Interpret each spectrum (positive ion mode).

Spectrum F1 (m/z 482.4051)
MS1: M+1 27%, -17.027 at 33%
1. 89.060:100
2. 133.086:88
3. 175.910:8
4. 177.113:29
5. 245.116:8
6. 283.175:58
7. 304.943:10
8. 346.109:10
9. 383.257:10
Likely formula C25H52O7 ([M+NH4]+, ion C25H56NO7+). Class: Organooxygen compounds. (p = 0.92). It comes off at 23.6 min. Energy setting: 30.
Candidates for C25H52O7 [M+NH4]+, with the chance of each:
- CCCCCCCCCCCCCOCCOCCOCCOCCOCCOCCO, p=0.28
- CCCCCCCCCCCC(C)OCCOCCOCCOCCOCCOCCO (in silico), p=0.06
- not listed, p=0.66
Peak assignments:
- 283.175 C12H27O7+

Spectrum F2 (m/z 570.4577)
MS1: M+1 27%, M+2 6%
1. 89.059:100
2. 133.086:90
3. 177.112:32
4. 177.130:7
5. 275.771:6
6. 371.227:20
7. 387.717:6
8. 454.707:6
Likely formula C29H60O9 ([M+NH4]+, ion C29H64NO9+). (p = 0.95). It comes off at 23.6 min. Energy setting: 30.
Candidates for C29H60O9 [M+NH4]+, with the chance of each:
- CCCCCCCCCCCC(C)OCCOCCOCCOCCOCCOCCOCCOCCO, p=0.26
- CCCCCCCCCCCCCOCCOCCOCCOCCOCCOCCOCCOCCO, p=0.14
- CCCCCCCCCCC(CC)OCCOCCOCCOCCOCCOCCOCCOCCO (in silico), p=0.04
- CCCCCCC(CCCCCC)OCCOCCOCCOCCOCCOCCOCCOCCO (in silico), p=0.03
- not listed, p=0.53
Peak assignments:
- 89.059 C4H9O2+
- 133.086 C6H13O3+
- 177.112 C8H17O4+
- 371.227 C16H35O9+

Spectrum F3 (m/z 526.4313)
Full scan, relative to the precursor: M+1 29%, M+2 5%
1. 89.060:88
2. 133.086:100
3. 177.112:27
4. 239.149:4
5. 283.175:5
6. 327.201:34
Likely formula C27H56O8 ([M+NH4]+, ion C27H60NO8+). (p = 0.99). It comes off at 23.6 min. Energy setting: 30.
Candidates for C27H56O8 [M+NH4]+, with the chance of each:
- CCCCCCCCCCCCCOCCOCCOCCOCCOCCOCCOCCO, p=0.19
- CCCCCCCCCCCC(C)OCCOCCOCCOCCOCCOCCOCCO (in silico), p=0.10
- not listed, p=0.71
Peak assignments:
- 239.149 C10H23O6+
- 283.175 C12H27O7+
- 327.201 C14H31O8+

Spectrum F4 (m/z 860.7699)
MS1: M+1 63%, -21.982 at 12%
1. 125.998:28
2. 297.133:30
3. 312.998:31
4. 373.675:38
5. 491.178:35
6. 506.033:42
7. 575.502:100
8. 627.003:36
Lipid: TG 51:3 (C54H98O6, [M+NH4]+). It comes off at 23.6 min. Energy setting: 30.
Peak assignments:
- 297.133 C15H21O6+
- 575.502 C37H67O4+

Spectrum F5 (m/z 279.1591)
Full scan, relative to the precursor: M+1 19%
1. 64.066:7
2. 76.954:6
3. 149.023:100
The ion is C16H23O4+. Class: Benzene and substituted derivatives. (p = 0.96). It comes off at 23.6 min. Energy setting: 30.
Candidates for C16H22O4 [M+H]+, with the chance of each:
- Dibutyl phthalate, CCCCOC(=O)c1ccccc1C(=O)OCCCC, p=0.26
- Diisobutyl phthalate, CC(C)COC(=O)c1ccccc1C(=O)OCC(C)C, p=0.06
- Octyl hydrogen phthalate, CCCCCCCCOC(=O)c1ccccc1C(=O)O, p=0.05
- not listed, p=0.63
Peak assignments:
- 149.023 C8H5O3+

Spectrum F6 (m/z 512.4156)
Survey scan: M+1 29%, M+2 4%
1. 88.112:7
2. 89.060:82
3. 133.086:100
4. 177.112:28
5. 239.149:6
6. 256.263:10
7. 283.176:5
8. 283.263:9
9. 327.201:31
Likely formula C26H54O8 ([M+NH4]+, ion C26H58NO8+). (p = 0.94). It comes off at 23.6 min. Energy setting: 30.
Candidates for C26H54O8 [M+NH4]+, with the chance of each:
- Dodecylheptaglycol, CCCCCCCCCCCCOCCOCCOCCOCCOCCOCCOCCO, p=0.30
- CCCCCCCCCCC(C)OCCOCCOCCOCCOCCOCCOCCO (in silico), p=0.05
- not listed, p=0.65
Peak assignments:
- 89.060 C4H9O2+
- 133.086 C6H13O3+
- 177.112 C8H17O4+
- 239.149 C10H23O6+
- 256.263 C16H34NO+
- 327.201 C14H31O8+

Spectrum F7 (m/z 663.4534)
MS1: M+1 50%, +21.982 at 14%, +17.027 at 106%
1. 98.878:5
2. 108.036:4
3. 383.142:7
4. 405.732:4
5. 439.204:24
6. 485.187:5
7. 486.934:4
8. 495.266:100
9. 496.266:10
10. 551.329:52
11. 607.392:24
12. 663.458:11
Tris(2,4-di-tert-butylphenyl)phosphate, C42H63O4P, [M+H]+, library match (level 2). SMILES CC(C)(C)c1ccc(OP(=O)(Oc2ccc(C(C)(C)C)cc2C(C)(C)C)Oc2ccc(C(C)(C)C)cc2C(C)(C)C)c(C(C)(C)C)c1. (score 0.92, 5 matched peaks). It comes off at 23.6 min. Energy setting: 30.
Peak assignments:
- 495.266 C30H40O4P+
- 663.458 C42H64O4P+ precursor

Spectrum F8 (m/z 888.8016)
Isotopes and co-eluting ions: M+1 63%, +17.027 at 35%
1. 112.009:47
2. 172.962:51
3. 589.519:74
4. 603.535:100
Likely formula C56H102O6 ([M+NH4]+, ion C56H106NO6+). (p = 0.93). It comes off at 23.6 min. Energy setting: 30.
Peak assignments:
- 589.519 C38H69O4+
- 603.535 C39H71O4+

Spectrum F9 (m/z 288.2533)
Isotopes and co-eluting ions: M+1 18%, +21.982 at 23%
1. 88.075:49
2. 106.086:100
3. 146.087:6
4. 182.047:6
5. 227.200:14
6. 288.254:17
[M+H]+ of C16H33NO3: Lauryl diethanolamide, CCCCCCCCCCCC(=O)N(CCO)CCO, or an isomer much like it. (p = 0.99). It comes off at 23.6 min. Energy setting: 30.
Candidates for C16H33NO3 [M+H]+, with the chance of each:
- Lauryl diethanolamide, CCCCCCCCCCCC(=O)N(CCO)CCO, p=0.16
- not listed, p=0.84
Peak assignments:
- 88.075 C4H10NO+
- 106.086 C4H12NO2+
- 227.200 C14H27O2+
- 288.254 C16H34NO3+ precursor

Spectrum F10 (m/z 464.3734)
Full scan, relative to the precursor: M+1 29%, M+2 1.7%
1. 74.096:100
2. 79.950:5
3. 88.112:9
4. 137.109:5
The ion is C28H50NO4+. (p = 0.91). It comes off at 23.6 min. Energy setting: 30.
Peak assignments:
- 74.096 C4H12N+
- 88.112 C5H14N+

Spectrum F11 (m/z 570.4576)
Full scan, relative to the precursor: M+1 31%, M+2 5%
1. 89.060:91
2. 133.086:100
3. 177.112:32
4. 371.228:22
Likely formula C29H60O9 ([M+NH4]+, ion C29H64NO9+). (p = 0.96). It comes off at 23.7 min. Energy setting: 30.
Candidates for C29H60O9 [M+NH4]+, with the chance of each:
- CCCCCCCCCCCC(C)OCCOCCOCCOCCOCCOCCOCCOCCO, p=0.26
- CCCCCCCCCCCCCOCCOCCOCCOCCOCCOCCOCCOCCO, p=0.14
- CCCCCCCCCCC(CC)OCCOCCOCCOCCOCCOCCOCCOCCO (in silico), p=0.04
- CCCCCCC(CCCCCC)OCCOCCOCCOCCOCCOCCOCCOCCO (in silico), p=0.03
- not listed, p=0.53
Peak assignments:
- 89.060 C4H9O2+
- 133.086 C6H13O3+
- 177.112 C8H17O4+

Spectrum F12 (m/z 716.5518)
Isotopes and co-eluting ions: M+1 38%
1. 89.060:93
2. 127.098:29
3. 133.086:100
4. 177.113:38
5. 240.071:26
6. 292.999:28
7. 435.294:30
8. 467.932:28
The ion is C36H78NO12+. (p = 0.94). It comes off at 23.7 min. Energy setting: 30.
Peak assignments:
- 89.060 C4H9O2+
- 133.086 C6H13O3+
- 240.071 C7H14NO8+

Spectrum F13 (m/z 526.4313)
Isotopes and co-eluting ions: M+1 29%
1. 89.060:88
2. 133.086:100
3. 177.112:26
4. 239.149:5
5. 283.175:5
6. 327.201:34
Likely formula C27H56O8 ([M+NH4]+, ion C27H60NO8+). (p = 0.99). It comes off at 23.7 min. Energy setting: 30.
Candidates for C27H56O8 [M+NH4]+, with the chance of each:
- CCCCCCCCCCCCCOCCOCCOCCOCCOCCOCCOCCO, p=0.19
- CCCCCCCCCCCC(C)OCCOCCOCCOCCOCCOCCOCCO (in silico), p=0.10
- not listed, p=0.71
Peak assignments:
- 239.149 C10H23O6+
- 283.175 C12H27O7+
- 327.201 C14H31O8+

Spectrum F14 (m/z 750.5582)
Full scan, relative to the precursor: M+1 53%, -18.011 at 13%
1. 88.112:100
No confident match or formula. It comes off at 23.7 min. Energy setting: 30.

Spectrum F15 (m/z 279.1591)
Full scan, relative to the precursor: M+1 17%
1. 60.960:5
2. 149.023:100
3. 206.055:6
The ion is C16H23O4+. Class: Benzene and substituted derivatives. (p = 0.98). It comes off at 23.7 min. Energy setting: 30.
Candidates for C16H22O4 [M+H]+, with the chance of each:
- Dibutyl phthalate, CCCCOC(=O)c1ccccc1C(=O)OCCCC, p=0.26
- Diisobutyl phthalate, CC(C)COC(=O)c1ccccc1C(=O)OCC(C)C, p=0.06
- Octyl hydrogen phthalate, CCCCCCCCOC(=O)c1ccccc1C(=O)O, p=0.05
- not listed, p=0.63
Peak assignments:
- 149.023 C8H5O3+

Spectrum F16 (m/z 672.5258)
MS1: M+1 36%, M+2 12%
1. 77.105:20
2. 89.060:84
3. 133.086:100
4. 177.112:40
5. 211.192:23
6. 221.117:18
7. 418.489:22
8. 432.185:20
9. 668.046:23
The ion is C34H74NO11+. (p = 0.98). It comes off at 23.7 min. Energy setting: 30.
Peak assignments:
- 89.060 C4H9O2+
- 133.086 C6H13O3+
- 177.112 C8H17O4+
- 221.117 C13H17O3+

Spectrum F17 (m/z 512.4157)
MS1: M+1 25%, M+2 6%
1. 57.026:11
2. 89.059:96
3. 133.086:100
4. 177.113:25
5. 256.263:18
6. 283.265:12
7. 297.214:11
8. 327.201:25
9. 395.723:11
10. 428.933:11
Likely formula C26H54O8 ([M+NH4]+, ion C26H58NO8+). (p = 0.94). It comes off at 23.7 min. Energy setting: 30.
Candidates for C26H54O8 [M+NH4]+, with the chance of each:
- Dodecylheptaglycol, CCCCCCCCCCCCOCCOCCOCCOCCOCCOCCOCCO, p=0.30
- CCCCCCCCCCC(C)OCCOCCOCCOCCOCCOCCOCCO (in silico), p=0.05
- not listed, p=0.65
Peak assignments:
- 89.059 C4H9O2+
- 133.086 C6H13O3+
- 177.113 C8H17O4+
- 256.263 C16H34NO+
- 327.201 C14H31O8+

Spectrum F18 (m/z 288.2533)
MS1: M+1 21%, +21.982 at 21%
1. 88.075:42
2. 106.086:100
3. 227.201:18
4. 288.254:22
[M+H]+ of C16H33NO3: Lauryl diethanolamide, CCCCCCCCCCCC(=O)N(CCO)CCO, or an isomer much like it. (p = 0.99). It comes off at 23.7 min. Energy setting: 30.
Candidates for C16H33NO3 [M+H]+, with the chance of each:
- Lauryl diethanolamide, CCCCCCCCCCCC(=O)N(CCO)CCO, p=0.16
- not listed, p=0.84
Peak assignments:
- 88.075 C4H10NO+
- 106.086 C4H12NO2+
- 227.201 C14H27O2+
- 288.254 C16H34NO3+ precursor

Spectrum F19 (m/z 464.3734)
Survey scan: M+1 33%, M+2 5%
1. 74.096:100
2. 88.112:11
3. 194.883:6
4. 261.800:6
The ion is C28H50NO4+. (p = 0.92). It comes off at 23.7 min. Energy setting: 30.
Peak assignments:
- 74.096 C4H12N+
- 88.112 C5H14N+

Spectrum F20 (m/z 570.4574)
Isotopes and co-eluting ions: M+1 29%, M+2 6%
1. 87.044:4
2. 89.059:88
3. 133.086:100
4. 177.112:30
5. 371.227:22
Likely formula C29H60O9 ([M+NH4]+, ion C29H64NO9+). (p = 0.96). It comes off at 23.7 min. Energy setting: 30.
Candidates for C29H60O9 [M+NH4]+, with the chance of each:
- CCCCCCCCCCCC(C)OCCOCCOCCOCCOCCOCCOCCOCCO, p=0.26
- CCCCCCCCCCCCCOCCOCCOCCOCCOCCOCCOCCOCCO, p=0.14
- CCCCCCCCCCC(CC)OCCOCCOCCOCCOCCOCCOCCOCCO (in silico), p=0.04
- CCCCCCC(CCCCCC)OCCOCCOCCOCCOCCOCCOCCOCCO (in silico), p=0.03
- not listed, p=0.53
Peak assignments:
- 87.044 C4H7O2+
- 89.059 C4H9O2+
- 133.086 C6H13O3+
- 177.112 C8H17O4+
- 371.227 C16H35O9+

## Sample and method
Organism or sample type: Caenorhabditis elegans
Acquired on: Thermo Orbitrap ID-X Tribrid
Time: day 1 adult
Genotype: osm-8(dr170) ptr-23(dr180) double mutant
Method: positive mode lipidomics, C18
Medium: NGM plates with OP50, 51 mM NaCl
Material: whole worms (day 1 adults)
Run details: sample source: C.Elegans tissue
Dataset: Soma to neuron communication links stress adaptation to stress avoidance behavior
